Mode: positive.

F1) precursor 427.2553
strong (>30%): 427.256 [precursor] 217.117 [C9H17N2O4+] 314.172 211.144 [C11H19N2O2+]
medium (5-30%): 183.150 [C10H19N2O+] 218.119 315.175 98.059 [C5H8NO+] 126.056 [C6H8NO2+] 212.147
weak (<5%): 308.198 [C16H26N3O3+] 409.253 296.158 [C14H22N3O4+] 120.067 [C4H10NO3+] 184.150 199.108 [C9H15N2O3+] 316.166
ID: Likely formula C20H34N4O6 ([M+H]+, ion C20H35N4O6+). Class: Polypeptides. Estimated probability 0.97. Elutes at 3.2 min.
Ranked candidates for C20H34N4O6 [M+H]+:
  CC(C)CC(N)C(=O)N1CCCC1C(=O)N1CCCC1C(=O)NC(C(=O)O)C(C)O (in silico) 0.12
  CCC(C)C(N)C(=O)N1CCCC1C(=O)N1CCCC1C(=O)NC(C(=O)O)C(C)O (in silico) 0.08
  not listed 0.80

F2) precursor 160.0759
strong (>30%): 160.076 [precursor]
medium (5-30%): 117.058 130.066 [C9H8N+ (CH2O lost)] 118.066 [C8H8N+ (C2H2O lost)] 142.067
weak (<5%): 115.056 [C9H7+ (CH3NO lost)]
ID: Likely formula C10H9NO ([M+H]+, ion C10H10NO+). Estimated probability 0.98. Elutes at 3.3 min.
Ranked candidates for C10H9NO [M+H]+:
  quinolin-4-ylmethanol, OCc1ccnc2ccccc12 0.19
  Indole-3-acetaldehyde, O=CCc1c[nH]c2ccccc12 0.04
  not listed 0.77

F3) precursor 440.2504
strong (>30%): 440.250 [precursor]
medium (5-30%): 212.101 327.164 [C14H23N4O5+] 167.081 [C8H11N2O2+] 196.060 230.116 211.145 [C11H19N2O2+] 171.074 325.186 [C15H25N4O4+] 213.120 [C5H17N4O5+] 116.073 328.169 213.088 [C9H13N2O4+] 184.108 [C8H14N3O2+] 244.132
ID: Likely formula C20H33N5O6 ([M+H]+, ion C20H34N5O6+). Estimated probability 0.95. Elutes at 3.3 min.
Ranked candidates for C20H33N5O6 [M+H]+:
  CCC(C)C(N)C(=O)N1CCCC1C(=O)NC(CC(N)=O)C(=O)N1CCCC1C(=O)O (in silico) 0.08
  CC(C)CC(N)C(=O)N1CCCC1C(=O)NC(CC(N)=O)C(=O)N1CCCC1C(=O)O (in silico) 0.05
  not listed 0.87

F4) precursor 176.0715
strong (>30%): 176.071 [precursor] 159.069 130.065 [C9H8N+ (CH2O2 lost)]
medium (5-30%): 160.071 120.045 [C7H6NO+ (C3H4O lost)] 158.060 [C10H8NO+ (H2O lost)] 134.060 [C8H8NO+ (C2H2O lost)]
weak (<5%): 103.054 [C8H7+ (C2H3NO2 lost)] 131.071 144.045 [C9H6NO+ (CH4O lost)] 119.036 116.051 161.075
ID: Likely formula C10H9NO2 ([M+H]+, ion C10H10NO2+). Class: Quinolines and derivatives. Estimated probability 0.98. Elutes at 3.6 min.
Ranked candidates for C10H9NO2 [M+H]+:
  1-hydroxy-2-methylquinolin-4-one, Cc1cc(=O)c2ccccc2n1O 0.46
  not listed 0.54

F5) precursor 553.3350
strong (>30%): 553.334 [precursor] 229.154 [C11H21N2O3+]
medium (5-30%): 212.103 [C9H14N3O3+] 309.146 [C15H21N2O5+] 183.149 [C10H19N2O+] 325.187 [C15H25N4O4+] 184.109 [C8H14N3O2+] 230.157
weak (<5%): 195.075 211.142 167.082 [C8H11N2O2+] 343.197 267.133 326.169 239.139 [C12H19N2O3+] 264.131 [C8H18N5O5+] 440.249 [C20H34N5O6+] 310.149 308.162 [C15H22N3O4+] 196.062 307.174 263.135 [C9H19N4O5+] 184.152 220.144 311.062 327.171 210.161 405.219 153.065 377.219 155.157 168.079 185.109 236.139 268.132 213.109
ID: Likely formula C26H44N6O7 ([M+H]+, ion C26H45N6O7+). Estimated probability 0.93. Elutes at 3.9 min.

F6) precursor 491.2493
strong (>30%): 491.250 [precursor]
medium (5-30%): 229.115 [C5H17N4O6+] 199.107 [C9H15N2O3+] 120.080 [C8H10N+] 344.185 183.109 [C4H15N4O4+] 227.105 374.165 245.125 [C9H17N4O4+] 217.136 [C13H17N2O+] 345.185 118.086 [C5H12NO2+]
weak (<5%): 230.121 392.180 [C19H26N3O6+ (C5H9NO lost)] 375.174 [C23H23N2O3+]
ID: Likely formula C24H34N4O7 ([M+H]+, ion C24H35N4O7+). Class: Polypeptides. Estimated probability 0.96. Elutes at 4.0 min.
Ranked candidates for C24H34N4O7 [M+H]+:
  CC(C)C(NC(=O)C(CCC(=O)O)NC(=O)C1CCCN1C(=O)C(N)Cc1ccccc1)C(=O)O (in silico) 0.23
  not listed 0.77

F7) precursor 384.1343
strong (>30%): 223.086 [C14H11N2O+] 384.136 [precursor] 211.087 [C13H11N2O+]
medium (5-30%): 366.123 [C18H19F3N3S+ (H2O lost)] 224.089 367.119 212.090 351.105
weak (<5%): 174.054 368.127 196.063 350.091
ID: C18H21F3N3OS+ fits the precursor and fragments; [M+H]+ of C18H20F3N3OS. Structure not assigned. Elutes at 4.5 min.

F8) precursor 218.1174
strong (>30%): 218.117 [precursor] 159.068
medium (5-30%): 158.060 [C10H8NO+ (C3H8O lost)] 175.063 144.043 [C9H6NO+ (C4H10O lost)] 160.074 186.091 [C12H12NO+ (CH4O lost)] 162.053 176.069 [C10H10NO2+ (C3H6 lost)] 177.044
weak (<5%): 116.054 120.046 [C7H6NO+ (C6H10O lost)]
ID: Likely formula C13H15NO2 ([M+H]+, ion C13H16NO2+). Class: Quinolines and derivatives. Estimated probability 0.96. Elutes at 4.7 min.
Ranked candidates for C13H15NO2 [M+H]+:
  2-butyl-1-hydroxyquinolin-4-one, CCCCc1cc(=O)c2ccccc2n1O 0.15
  CC(C)Cc1cc(=O)c2ccccc2n1O (in silico) 0.06
  not listed 0.79

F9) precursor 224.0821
strong (>30%): 207.056 [C13H7N2O+ (NH3 lost)] 179.061 [C12H7N2+ (CH3NO lost)]
medium (5-30%): 224.081 [precursor] 208.058 180.063 152.051 [C11H6N+ (C2H4N2O lost)]
weak (<5%): 153.045 171.055 [C10H7N2O+ (C3H3N lost)] 181.072 197.070 [C12H9N2O+ (HCN lost)]
ID: phenazine-1-carboxamide, C13H9N3O, [M+H]+, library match (level 2). SMILES C(N)(=O)c1cccc2nc3ccccc3nc12. Belongs to Organoheterocyclic compounds > Diazanaphthalenes. Elutes at 4.9 min.

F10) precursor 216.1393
strong (>30%): 216.140 [precursor] 159.069
medium (5-30%): 160.073 172.076 [C11H10NO+ (C3H8 lost)]
weak (<5%): 130.066 [C9H8N+ (C5H10O lost)] 158.060 [C10H8NO+ (C4H10 lost)] 173.083
ID: [M+H]+, C14H17NO, CCCCCc1cc(=O)c2ccccc2[nH]1, Pseudane V [level 2] No standard was run, so an isomer is possible. (Organoheterocyclic compounds > Quinolines and derivatives). Elutes at 5.1 min.

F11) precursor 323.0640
strong (>30%): 281.052 [C13H10N2NaO4+ (C2H2O lost)] 323.062 [precursor]
medium (5-30%): 213.067 [C12H9N2O2+] 282.054 241.062 [C13H9N2O3+ (C2H3NaO2 lost)] 185.071 [C11H9N2O+] 283.061 [C14H12NaO5+ (CN2 lost)]
weak (<5%): 159.055 [C9H7N2O+]
ID: Likely formula C15H12N2O5 ([M+Na]+, ion C15H12N2NaO5+). Estimated probability 0.96. Elutes at 5.2 min.

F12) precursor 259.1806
strong (>30%): 259.181 [precursor] 174.079
medium (5-30%): 175.083
weak (<5%): 187.086 [C11H11N2O+ (C5H12 lost)] 145.075 [C9H9N2+] 146.059 [C9H8NO+] 130.067 147.067 132.067 160.073 188.093 119.071 176.084
ID: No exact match. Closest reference: 2-heptyl-3-hydroxy-4(1H)-Quinolone, CCCCCCCc1[nH]c2ccccc2c(=O)c1O ([M+H]+ 260.1645), shifted by -0.9840 (+HN -O). Likely C16H22N2O, observed as [M+H]+. Suggests O replaced by NH (such as acid to amide). Treat the relationship as a lead only. Elutes at 5.2 min.

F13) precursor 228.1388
strong (>30%): 228.138 [precursor] 159.069
medium (5-30%): 172.076 [C11H10NO+ (C4H8 lost)] 160.072 198.091 [C13H12NO+ (C2H6 lost)] 199.098 158.060 [C10H8NO+ (C5H10 lost)]
weak (<5%): 130.066 [C9H8N+ (C6H10O lost)] 200.103 212.105 184.076 186.091 183.068 173.083 210.090
ID: Likely formula C15H17NO ([M+H]+, ion C15H18NO+). Class: Quinolines and derivatives. Estimated probability 0.96. Elutes at 5.3 min.
Ranked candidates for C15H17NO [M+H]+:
  2-[(E)-3-methylpent-2-enyl]-1H-quinolin-4-one, CCC(C)=CCc1cc(=O)c2ccccc2[nH]1 0.18
  CCCC=CCc1cc(=O)c2ccccc2[nH]1 (in silico) 0.07
  not listed 0.75

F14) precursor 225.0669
strong (>30%): 179.062 [C12H7N2+ (CH2O2 lost)] 207.056 [C13H7N2O+ (H2O lost)]
medium (5-30%): 225.066 [precursor] 180.064 208.059 152.050 [C11H6N+ (C2H3NO2 lost)]
weak (<5%): 153.046 197.071 [C12H9N2O+ (CO lost)]
ID: [M+H]+ of phenazine-1-carboxylic acid (C13H8N2O2); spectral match. O=C(O)c1cccc2nc3ccccc3nc12 No standard was run, so an isomer is possible. Belongs to Organoheterocyclic compounds / Diazanaphthalenes. Elutes at 5.4 min.

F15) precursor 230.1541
strong (>30%): 230.154 [precursor] 159.068
medium (5-30%): 228.138 172.076 [C11H10NO+ (C4H10 lost)] 184.075 160.074 175.065
weak (<5%): 186.087 185.085 130.063 173.081 159.156 146.064 158.059 [C10H8NO+ (C5H12 lost)]
ID: Likely formula C15H19NO ([M+H]+, ion C15H20NO+). Class: Quinolines and derivatives. Estimated probability 0.99. Elutes at 5.6 min.
Ranked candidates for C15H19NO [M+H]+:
  2-hexyl-1H-quinolin-4-one, CCCCCCc1cc(=O)c2ccccc2[nH]1 (in silico) 0.15
  2-(2,3-dimethylbutyl)quinoline-4-one, CC(C)C(C)Cc1cc(=O)c2ccccc2[nH]1 0.06
  not listed 0.79

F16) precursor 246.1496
strong (>30%): 246.150 [precursor] 159.069
medium (5-30%): 186.092 [C12H12NO+ (C3H8O lost)] 162.054 [C9H8NO2+ (C6H12 lost)] 172.076 [C11H10NO+ (C4H10O lost)] 160.071
weak (<5%): 144.044 175.063 158.060 [C10H8NO+ (C5H12O lost)] 173.081 200.105 187.094 244.169 176.072 168.138 130.066 [C9H8N+] 163.059 161.074 116.052 184.076
ID: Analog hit: HHQ | CCCCCCCc1cc(=O)c2ccccc2[nH]1 | [M+H]+ | delta +1.9793 | +O -CH2. Formula C15H19NO2, [M+H]+. Treat the relationship as a lead only. Elutes at 5.8 min.

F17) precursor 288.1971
strong (>30%): 288.197 [precursor] 270.186 [C18H24NO+ (H2O lost)] 159.069
medium (5-30%): 172.076 [C11H10NO+] 271.188 160.074 184.076 286.181 198.091 173.082
weak (<5%): 185.083 186.090 [C12H12NO+] 158.060 [C10H8NO+] 199.099 200.107
ID: The ion is C18H26NO2+. Class: Quinolines and derivatives. Estimated probability 1.00. Elutes at 6.0 min.

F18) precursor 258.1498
strong (>30%): 258.150 [precursor]
medium (5-30%): 198.092 [C13H12NO+ (C3H8O lost)] 184.075 [C12H10NO+ (C4H10O lost)] 183.068 159.068 158.060 [C10H8NO+] 212.107 [C14H14NO+ (C2H6O lost)]
weak (<5%): 185.082 172.076 [C11H10NO+ (C5H10O lost)] 199.096 186.056 [C11H8NO2+ (C5H12 lost)] 162.055 [C9H8NO2+ (C7H12 lost)] 226.122 [C15H16NO+ (CH4O lost)] 188.071 [C11H10NO2+ (C5H10 lost)] 146.060 [C9H8NO+] 174.056 [C10H8NO2+ (C6H12 lost)] 132.044 [C8H6NO+] 186.088 160.073 130.066 [C9H8N+] 173.079 240.136 175.061 197.080 196.076 156.081 170.061 171.067 154.065 210.089 144.044 176.073 177.043 146.022 180.080 213.113
ID: Best formula C16H19NO2 as [M+H]+; not identified further. Elutes at 6.0 min.

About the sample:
Organisms in the study include: Pseudomonas, Stenotrophomonas, Achromobacter
Mass spectrometer: maXis
Study design: Microbial isolates from cystic fibrosis lungs (Pseudomonas, Stenotrophomonas, Achromobacter) were profiled by LC-MS. Runs include cultures on different media, with no defined treatment comparison.
Material: bacterial culture
Health: cystic fibrosis lung isolate
Data set: MicrobialIsolates CFlungs
Repository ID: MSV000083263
